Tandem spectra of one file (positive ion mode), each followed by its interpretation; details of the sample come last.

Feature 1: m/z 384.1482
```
[55.940,16]
[57.034,36]
[69.034,33]
[73.029,144] = C3H5O2+
[85.029,129] = C4H5O2+
[93.070,18]
[97.028,550] = C5H5O2+
[115.039,292] = C5H7O3+
[116.043,20]
[127.039,105] = C6H7O3+
[140.068,63]
[157.050,1000] = C7H9O4+
[158.053,42]
[181.084,395]
[182.087,20]
[199.094,22]
[209.079,29]
[217.071,210] = C9H13O6+ (loss of C5H13NO5)
[225.110,903]
[226.114,148]
[227.125,36]
[275.092,27]
```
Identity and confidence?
Ion C14H26NO11+, likely [M+NH4]+ of C14H22O11; structure open. Likely class: Organooxygen compounds. Estimated probability 0.94. RT = 1.3 min

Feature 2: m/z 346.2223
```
[62.061,46] = C2H8NO+
[81.070,48] = C6H9+
[84.081,22]
[102.091,1000] = C5H12NO+
[103.095,46]
[123.117,182] = C9H15+
[124.120,18]
[128.107,39]
[137.060,21]
[145.050,33]
[149.060,23]
[184.170,20]
[346.223,429] = precursor
```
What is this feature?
Ion C17H32NO6+, likely [M+H]+ of C17H31NO6; structure open. Estimated probability 0.99. RT = 1.3 min.
Ranked candidates for C17H31NO6 [M+H]+: 0.16 CC1(C)CC(OC(=O)CCC(=O)OCCO)CC(C)(C)N1CCO (in silico); 0.05 CC1(C)CC(OCCOC(=O)CCC(=O)O)CC(C)(C)N1CCO (in silico); 0.79 none of these

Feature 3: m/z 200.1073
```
[74.097,29]
[81.070,27] = C6H9+ (loss of C7H5NO)
[93.057,42] = C6H7N+•
[93.070,34] = C7H9+ (loss of C6H5NO)
[94.065,81] = C6H8N+ (loss of C7H6O)
[95.049,77] = C6H7O+ (loss of C7H7N)
[95.086,34] = C7H11+ (loss of C6H3NO)
[97.065,29] = C6H9O+ (loss of C7H5N)
[107.049,188] = C7H7O+ (loss of C6H7N)
[109.065,26] = C7H9O+ (loss of C6H5N)
[111.080,29] = C7H11O+ (loss of C6H3N)
[119.086,26] = C9H11+ (loss of C4H3NO)
[123.080,160]
[128.951,68]
[135.081,28] = C9H11O+ (loss of C4H3N)
[146.961,35]
[153.091,33]
[158.961,26]
[165.091,26]
[181.086,38]
[183.101,26]
[200.107,1000] = precursor
```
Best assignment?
Ion C13H14NO+, likely [M+H]+ of C13H13NO; structure open. Estimated probability 0.96. RT = 1.3 min

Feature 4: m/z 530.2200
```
[82.996,38]
[137.060,898] = C8H9O2+
[138.064,71]
[153.917,42]
[167.070,1000] = C9H11O3+
[168.074,60]
[173.059,54] = C11H9O2+
[191.071,72] = C11H11O3+
[267.121,65]
[285.166,208]
[452.246,40]
```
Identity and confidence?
Ion C24H36NO12+, likely [M+NH4]+ of C24H32O12; structure open. Estimated probability 0.96. RT = 1.3 min

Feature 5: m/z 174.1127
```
[69.070,116] = C5H9+ (loss of C3H7NO3)
[71.050,58] = C4H7O+ (loss of C4H9NO2)
[81.070,159] = C6H9+ (loss of C2H7NO3)
[85.065,57] = C5H9O+ (loss of C3H7NO2)
[87.044,65] = C4H7O2+ (loss of C4H9NO)
[93.070,72] = C7H9+ (loss of CH7NO3)
[95.086,61] = C7H11+ (loss of CH5NO3)
[97.065,1000] = C6H9O+ (loss of C2H7NO2)
[98.068,71]
[99.044,170] = C5H7O2+ (loss of C3H9NO)
[109.065,246] = C7H9O+ (loss of CH7NO2)
[109.101,61]
[111.044,73] = C6H7O2+ (loss of C2H9NO)
[111.081,187] = C7H11O+ (loss of CH5NO2)
[122.019,95]
[127.076,134] = C7H11O2+ (loss of CH5NO)
[137.060,259]
[139.075,225] = C8H11O2+ (loss of H2O + NH3)
[150.014,151]
[155.070,71]
[155.107,71]
[157.086,144] = C8H13O3+ (loss of NH3)
```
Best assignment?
Ion C8H16NO3+, likely [M+NH4]+ of C8H12O3; structure open. Estimated probability 0.97. RT = 1.3 min

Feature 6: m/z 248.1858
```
[70.066,194]
[81.070,159] = C6H9+ (loss of C6H17NO4)
[85.065,557] = C5H9O+ (loss of C7H17NO3)
[95.049,233] = C6H7O+ (loss of C6H19NO3)
[107.086,231] = C8H11+ (loss of C4H15NO4)
[109.065,227] = C7H9O+ (loss of C5H17NO3)
[111.081,151] = C7H11O+ (loss of C5H15NO3)
[113.060,141] = C6H9O2+ (loss of C6H17NO2)
[121.101,218]
[124.087,173]
[125.096,178]
[129.054,144] = C6H9O3+ (loss of C6H17NO)
[137.060,239]
[149.096,276] = C10H13O+ (loss of C2H13NO3)
[153.091,142] = C9H13O2+ (loss of C3H13NO2)
[155.070,283]
[161.096,202]
[167.107,1000] = C10H15O2+ (loss of C2H11NO2)
[185.118,296] = C10H17O3+ (loss of C2H9NO)
[195.101,333]
[213.076,146]
[213.112,229]
```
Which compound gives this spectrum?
Ion C12H26NO4+, likely [M+NH4]+ of C12H22O4; structure open. Estimated probability 0.91. RT = 1.3 min

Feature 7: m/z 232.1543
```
[81.070,256] = C6H9+ (loss of C5H13NO4)
[84.960,320]
[93.070,217] = C7H9+ (loss of C4H13NO4)
[95.049,1000] = C6H7O+ (loss of C5H15NO3)
[95.086,216] = C7H11+ (loss of C4H11NO4)
[97.065,257] = C6H9O+ (loss of C5H13NO3)
[99.044,608] = C5H7O2+ (loss of C6H15NO2)
[107.086,202] = C8H11+ (loss of C3H11NO4)
[109.065,397] = C7H9O+ (loss of C4H13NO3)
[113.060,947] = C6H9O2+ (loss of C5H13NO2)
[123.081,236]
[125.060,215] = C7H9O2+ (loss of C4H13NO2)
[127.075,405] = C7H11O2+ (loss of C4H11NO2)
[135.081,189] = C9H11O+ (loss of C2H11NO3)
[137.060,315] = C8H9O2+ (loss of C3H13NO2)
[151.076,425] = C9H11O2+ (loss of C2H11NO2)
[155.070,564] = C8H11O3+ (loss of C3H11NO)
[169.086,266] = C9H13O3+ (loss of C2H9NO)
[179.070,364]
[179.107,223] = C11H15O2+ (loss of 2 H2O + NH3)
[197.081,601]
[215.091,394]
```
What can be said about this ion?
Ion C11H22NO4+, likely [M+NH4]+ of C11H18O4; structure open. Estimated probability 0.95. RT = 1.3 min

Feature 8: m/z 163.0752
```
[56.965,56]
[80.945,97]
[84.960,204]
[95.049,27]
[98.956,33]
[100.024,18]
[102.970,32]
[105.034,1000] = C7H5O+ (loss of C3H6O)
[106.037,76]
[107.086,23]
[116.966,177]
[117.055,20]
[117.070,18]
[125.987,19]
[130.046,39]
[131.049,30]
[135.081,25]
[138.986,39]
[139.982,572]
[140.982,47]
[143.997,19]
[163.076,348] = precursor
```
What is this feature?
The ion is C10H11O2+. May be an in-source fragment. Estimated probability 1.00. RT = 1.3 min

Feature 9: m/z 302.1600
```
[58.066,554]
[81.070,129] = C6H9+
[87.044,99] = C4H7O2+
[89.023,432] = C3H5O3+
[93.070,124] = C7H9+
[95.049,264] = C6H7O+
[99.044,149] = C5H7O2+
[113.060,97] = C6H9O2+ (loss of C8H15NO4)
[123.044,421] = C7H7O2+ (loss of C7H17NO4)
[123.117,140] = C9H15+ (loss of C5H9NO6)
[125.060,246] = C7H9O2+ (loss of C7H15NO4)
[137.060,364] = C8H9O2+ (loss of C6H15NO4)
[139.076,139] = C8H11O2+ (loss of C6H13NO4)
[147.044,152] = C9H7O2+ (loss of C5H17NO4)
[151.039,1000] = C8H7O3+ (loss of C6H17NO3)
[167.107,101] = C10H15O2+ (loss of C4H9NO4)
[179.071,98]
[181.050,154]
[215.060,98]
[229.038,97]
[258.113,596]
[267.123,136] = C14H19O5+ (loss of H2O + NH3)
```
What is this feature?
The ion is C14H24NO6+. Estimated probability 0.99. RT = 1.3 min

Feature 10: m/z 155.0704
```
[67.055,740] = C5H7+ (loss of C3H4O3)
[72.937,159]
[79.054,121] = C6H7+ (loss of C2H4O3)
[81.070,1000] = C6H9+ (loss of C2H2O3)
[83.049,195] = C5H7O+ (loss of C3H4O2)
[85.029,135] = C4H5O2+ (loss of C4H6O)
[85.065,102] = C5H9O+ (loss of C3H2O2)
[93.070,146] = C7H9+ (loss of CH2O3)
[95.049,999] = C6H7O+ (loss of C2H4O2)
[95.086,194]
[97.065,225] = C6H9O+ (loss of C2H2O2)
[99.044,193] = C5H7O2+ (loss of C3H4O)
[109.065,779] = C7H9O+ (loss of CH2O2)
[109.101,142]
[111.044,887] = C6H7O2+ (loss of C2H4O)
[113.964,390]
[127.075,372] = C7H11O2+ (loss of CO)
[129.055,102] = C6H9O3+ (loss of C2H2)
[131.974,137]
[137.060,473] = C8H9O2+ (loss of H2O)
[140.047,113] = C7H8O3+•
[155.070,503] = precursor
```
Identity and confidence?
The ion is C8H11O3+. Estimated probability 1.00. RT = 1.3 min

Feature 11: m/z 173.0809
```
[67.055,50] = C5H7+ (loss of C3H6O4)
[81.070,475] = C6H9+ (loss of C2H4O4)
[85.065,47] = C5H9O+ (loss of C3H4O3)
[93.070,76] = C7H9+ (loss of CH4O4)
[95.049,71] = C6H7O+ (loss of C2H6O3)
[97.065,324] = C6H9O+ (loss of C2H4O3)
[99.044,87] = C5H7O2+ (loss of C3H6O2)
[109.065,715] = C7H9O+ (loss of CH2O2 + H2O)
[110.068,56]
[111.044,269] = C6H7O2+ (loss of C2H6O2)
[111.080,60] = C7H11O+ (loss of CH2O3)
[117.038,62]
[122.019,59]
[127.075,314] = C7H11O2+ (loss of CH2O2)
[137.060,1000] = C8H9O2+ (loss of 2 H2O)
[138.063,100]
[139.075,81]
[148.977,85]
[150.014,113]
[155.070,207] = C8H11O3+ (loss of H2O)
[155.107,55]
[173.081,129] = precursor
```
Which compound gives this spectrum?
The ion is C8H13O4+. Estimated probability 0.99. RT = 1.3 min

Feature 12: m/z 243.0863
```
[61.029,82] = C2H5O2+ (loss of C9H10O4)
[95.049,46] = C6H7O+ (loss of C5H8O5)
[102.091,78]
[109.065,60] = C7H9O+ (loss of C4H6O5)
[123.044,122] = C7H7O2+ (loss of C4H8O4)
[133.028,88] = C8H5O2+ (loss of C3H10O4)
[137.060,137] = C8H9O2+ (loss of C3H6O4)
[140.047,554] = C7H8O3+•
[155.070,1000] = C8H11O3+ (loss of C3H4O3)
[156.074,97]
[165.055,184] = C9H9O3+ (loss of C2H6O3)
[179.070,99] = C10H11O3+ (loss of CH2O2 + H2O)
[180.042,96]
[181.050,600] = C9H9O4+ (loss of C2H6O2)
[182.053,62]
[193.050,264] = C10H9O4+ (loss of CH6O2)
[193.138,74]
[195.065,130] = C10H11O4+ (loss of CH4O2)
[197.081,85] = C10H13O4+ (loss of CH2O2)
[207.065,229] = C11H11O4+ (loss of 2 H2O)
[225.076,180] = C11H13O5+ (loss of H2O)
[243.086,123] = precursor
```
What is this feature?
Ion C11H15O6+, likely [M+H]+ of C11H14O6; structure open. Likely class: Organooxygen compounds. Estimated probability 0.99. RT = 1.3 min.
Ranked candidates for C11H14O6 [M+H]+: 0.48 2,3-dihydroxy-1-(4-hydroxy-3,5-dimethoxyphenyl)propan-1-one, COc1cc(C(=O)C(O)CO)cc(OC)c1O; 0.04 methyl 2-hydroxy-2-(4-hydroxy-3,5-dimethoxyphenyl)acetate, COC(=O)C(O)c1cc(OC)c(O)c(OC)c1; 0.48 none of these

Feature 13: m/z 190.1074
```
[56.965,16]
[81.070,119] = C6H9+ (loss of C2H7NO4)
[93.070,48] = C7H9+ (loss of CH7NO4)
[99.044,22]
[109.065,162] = C7H9O+ (loss of CH7NO3)
[111.044,83] = C6H7O2+ (loss of C2H9NO2)
[127.075,161] = C7H11O2+ (loss of CH5NO2)
[137.018,32]
[137.060,922] = C8H9O2+ (loss of 2 H2O + NH3)
[138.063,93]
[139.982,21]
[146.023,15]
[147.117,44]
[155.070,413] = C8H11O3+ (loss of H2O + NH3)
[156.074,43]
[159.031,33]
[167.977,32]
[168.036,43]
[171.117,16]
[173.081,1000] = C8H13O4+ (loss of NH3)
[174.084,101]
[181.050,17]
```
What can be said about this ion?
Ion C8H16NO4+, likely [M+NH4]+ of C8H12O4; structure open. Estimated probability 0.95. RT = 1.4 min

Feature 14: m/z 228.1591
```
[70.065,564]
[81.070,142] = C6H9+ (loss of C6H13NO3)
[93.070,122] = C7H9+ (loss of C5H13NO3)
[95.049,185] = C6H7O+ (loss of C6H15NO2)
[95.086,118] = C7H11+ (loss of C5H11NO3)
[97.065,124] = C6H9O+ (loss of C6H13NO2)
[99.044,186] = C5H7O2+ (loss of C7H15NO)
[100.112,117]
[107.086,122] = C8H11+ (loss of C4H11NO3)
[109.065,386] = C7H9O+ (loss of C5H13NO2)
[112.087,514]
[123.080,1000]
[125.060,136] = C7H9O2+ (loss of C5H13NO)
[149.096,150] = C10H13O+ (loss of C2H9NO2)
[151.075,463] = C9H11O2+ (loss of C3H11NO)
[155.070,211] = C8H11O3+ (loss of C4H11N)
[163.076,162]
[165.091,701] = C10H13O2+ (loss of C2H9NO)
[181.050,303]
[185.049,183]
[193.086,144]
[203.059,135]
```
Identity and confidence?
The ion is C12H22NO3+. Estimated probability 1.00. RT = 1.4 min

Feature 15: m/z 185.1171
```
[79.054,189] = C6H7+ (loss of C4H10O3)
[81.070,214] = C6H9+ (loss of C4H8O3)
[84.960,534]
[85.065,1000] = C5H9O+ (loss of C5H8O2)
[93.070,193] = C7H9+ (loss of C3H8O3)
[95.086,209] = C7H11+ (loss of C3H6O3)
[97.065,189] = C6H9O+ (loss of C4H8O2)
[97.101,157] = C7H13+ (loss of C3H4O3)
[107.086,635] = C8H11+ (loss of C2H6O3)
[109.065,714] = C7H9O+ (loss of C3H8O2)
[111.080,152] = C7H11O+ (loss of C3H6O2)
[117.980,192]
[121.101,262]
[123.080,223]
[124.084,163]
[125.060,267] = C7H9O2+ (loss of C3H8O)
[125.096,531]
[131.086,199] = C10H11+ (loss of 3 H2O)
[139.076,150] = C8H11O2+ (loss of C2H6O)
[139.112,183] = C9H15O+ (loss of CH2O2)
[149.096,364] = C10H13O+ (loss of 2 H2O)
[167.107,683] = C10H15O2+ (loss of H2O)
```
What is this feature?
The ion is C10H17O3+. Estimated probability 0.99. RT = 1.4 min

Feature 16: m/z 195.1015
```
[79.055,38] = C6H7+ (loss of C5H8O3)
[89.060,102]
[91.054,48] = C7H7+ (loss of C4H8O3)
[93.070,75] = C7H9+ (loss of C4H6O3)
[97.101,39] = C7H13+ (loss of C4H2O3)
[105.070,76] = C8H9+ (loss of C3H6O3)
[107.049,34] = C7H7O+ (loss of C4H8O2)
[107.086,396] = C8H11+ (loss of C3H4O3)
[108.089,37]
[121.101,119]
[131.086,250] = C10H11+ (loss of CH2O2 + H2O)
[133.101,94] = C10H13+ (loss of CH2O3)
[135.044,75] = C8H7O2+ (loss of C3H8O)
[135.080,264] = C9H11O+ (loss of C2H4O2)
[137.060,43] = C8H9O2+ (loss of C3H6O)
[149.096,400] = C10H13O+ (loss of CH2O2)
[153.091,143] = C9H13O2+ (loss of C2H2O)
[159.081,53] = C11H11O+ (loss of 2 H2O)
[164.034,47]
[177.091,370] = C11H13O2+ (loss of H2O)
[178.096,43]
[195.102,1000] = precursor
```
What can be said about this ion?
The ion is C11H15O3+. Estimated probability 1.00. RT = 1.4 min

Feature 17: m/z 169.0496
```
[81.034,63] = C5H5O+ (loss of C3H4O3)
[81.070,52] = C6H9+ (loss of C2O4)
[84.960,39]
[95.049,31]
[95.086,60]
[99.081,33]
[105.070,38]
[107.085,30]
[109.029,342] = C6H5O2+ (loss of C2H4O2)
[109.065,97]
[110.068,32]
[111.008,32]
[111.044,78] = C6H7O2+ (loss of C2H2O2)
[123.081,137]
[126.031,201] = C6H6O3+•
[133.065,41]
[141.055,1000] = C7H9O3+ (loss of CO)
[142.058,93]
[151.076,112]
[154.026,61]
[155.034,33]
[169.050,646] = precursor
```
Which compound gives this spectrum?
Ion C8H9O4+, likely [M+H]+ of C8H8O4; structure open. Estimated probability 0.80. RT = 1.4 min.
Ranked candidates for C8H8O4 [M+H]+: 0.30 2,6-Dimethoxyquinone, COC1=CC(=O)C=C(OC)C1=O; 0.17 2,5-Dimethoxy-1,4-benzoquinone, COC1=CC(=O)C(OC)=CC1=O; 0.09 4,5-dimethoxycyclohexa-3,5-diene-1,2-dione, COC1=CC(=O)C(=O)C=C1OC; 0.05 3,5-dimethoxycyclohexa-3,5-diene-1,2-dione, COC1=CC(=O)C(=O)C(OC)=C1; 0.39 none of these

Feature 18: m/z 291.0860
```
[95.049,32] = C6H7O+ (loss of C9H8O5)
[99.044,17]
[109.065,19]
[119.049,21] = C8H7O+ (loss of C7H8O5)
[123.044,483] = C7H7O2+ (loss of C8H8O4)
[124.047,49]
[139.039,1000] = C7H7O3+ (loss of C8H8O3)
[140.042,86]
[147.044,166] = C9H7O2+ (loss of C6H8O4)
[151.039,28] = C8H7O3+ (loss of C7H8O3)
[151.075,55]
[161.060,57] = C10H9O2+ (loss of C5H6O4)
[165.055,166] = C9H9O3+ (loss of C6H6O3)
[166.058,19]
[169.050,21] = C8H9O4+ (loss of C7H6O2)
[179.070,34] = C10H11O3+ (loss of C5H4O3)
[207.065,89] = C11H11O4+ (loss of C4H4O2)
[209.117,20]
[237.113,25]
[259.115,323]
[260.118,42]
[291.088,43] = precursor
```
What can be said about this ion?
[M+H]+ of epicatechin (C15H14O6); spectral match. Oc1cc(O)c2c(c1)OC(c1ccc(O)c(O)c1)C(O)C2 Alternative with the same formula: 3`,4,4`,5,7-Pentahydroxyflavan (Oc1cc(O)c2c(c1)OC(c1ccc(O)c(O)c1)CC2O). Belongs to Flavonoids. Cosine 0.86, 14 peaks. RT = 1.4 min

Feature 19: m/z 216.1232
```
[71.049,86] = C4H7O+ (loss of C6H11NO3)
[81.070,95] = C6H9+ (loss of C4H9NO4)
[93.070,205] = C7H9+ (loss of C3H9NO4)
[95.049,253] = C6H7O+ (loss of C4H11NO3)
[97.065,112] = C6H9O+ (loss of C4H9NO3)
[99.044,571] = C5H7O2+ (loss of C5H11NO2)
[101.060,143] = C5H9O2+ (loss of C5H9NO2)
[107.086,148] = C8H11+ (loss of C2H7NO4)
[109.065,170] = C7H9O+ (loss of C3H9NO3)
[111.080,256] = C7H11O+ (loss of C3H7NO3)
[121.065,115] = C8H9O+ (loss of C2H9NO3)
[125.096,97]
[135.080,259] = C9H11O+ (loss of CH7NO3)
[139.075,336] = C8H11O2+ (loss of C2H7NO2)
[151.076,109] = C9H11O2+ (loss of CH7NO2)
[153.091,277] = C9H13O2+ (loss of CH5NO2)
[155.070,93] = C8H11O3+ (loss of C2H7NO)
[163.076,227] = C10H11O2+ (loss of 2 H2O + NH3)
[181.086,1000] = C10H13O3+ (loss of H2O + NH3)
[181.121,84]
[182.090,106]
[199.096,229] = C10H15O4+ (loss of NH3)
```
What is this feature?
The ion is C10H18NO4+. Estimated probability 1.00. RT = 1.4 min

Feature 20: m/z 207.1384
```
[84.960,408]
[93.070,84] = C7H9+ (loss of C6H10O2)
[95.049,119] = C6H7O+ (loss of C7H12O)
[95.086,87] = C7H11+ (loss of C6H8O2)
[102.970,97]
[105.070,94] = C8H9+ (loss of C5H10O2)
[107.086,117] = C8H11+ (loss of C5H8O2)
[109.065,133] = C7H9O+ (loss of C6H10O)
[111.081,96] = C7H11O+ (loss of C6H8O)
[119.085,145] = C9H11+ (loss of C4H8O2)
[123.081,106]
[125.986,112]
[126.044,84]
[143.997,185]
[147.080,150] = C10H11O+ (loss of C3H8O)
[147.117,115] = C11H15+ (loss of C2H4O2)
[149.060,90] = C9H9O2+ (loss of C4H10)
[149.096,1000] = C10H13O+ (loss of C3H6O)
[150.099,103]
[155.107,735] = C9H15O2+ (loss of C4H4)
[165.128,208] = C11H17O+ (loss of C2H2O)
[207.138,404] = precursor
```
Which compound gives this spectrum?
Ion C13H19O2+, likely [M+H]+ of C13H18O2; structure open. Estimated probability 0.91. RT = 1.5 min

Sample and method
Sample origin: Homo sapiens
Acquired on: Q Exactive
Study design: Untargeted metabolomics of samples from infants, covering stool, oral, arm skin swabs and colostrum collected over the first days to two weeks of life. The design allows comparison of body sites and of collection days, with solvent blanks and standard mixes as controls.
Extract: ethanol-water (9:1)
Material: arm skin swab
Method: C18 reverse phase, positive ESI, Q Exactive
Time: day 4
Keywords: SEED, untargeted metabolomics, fecal
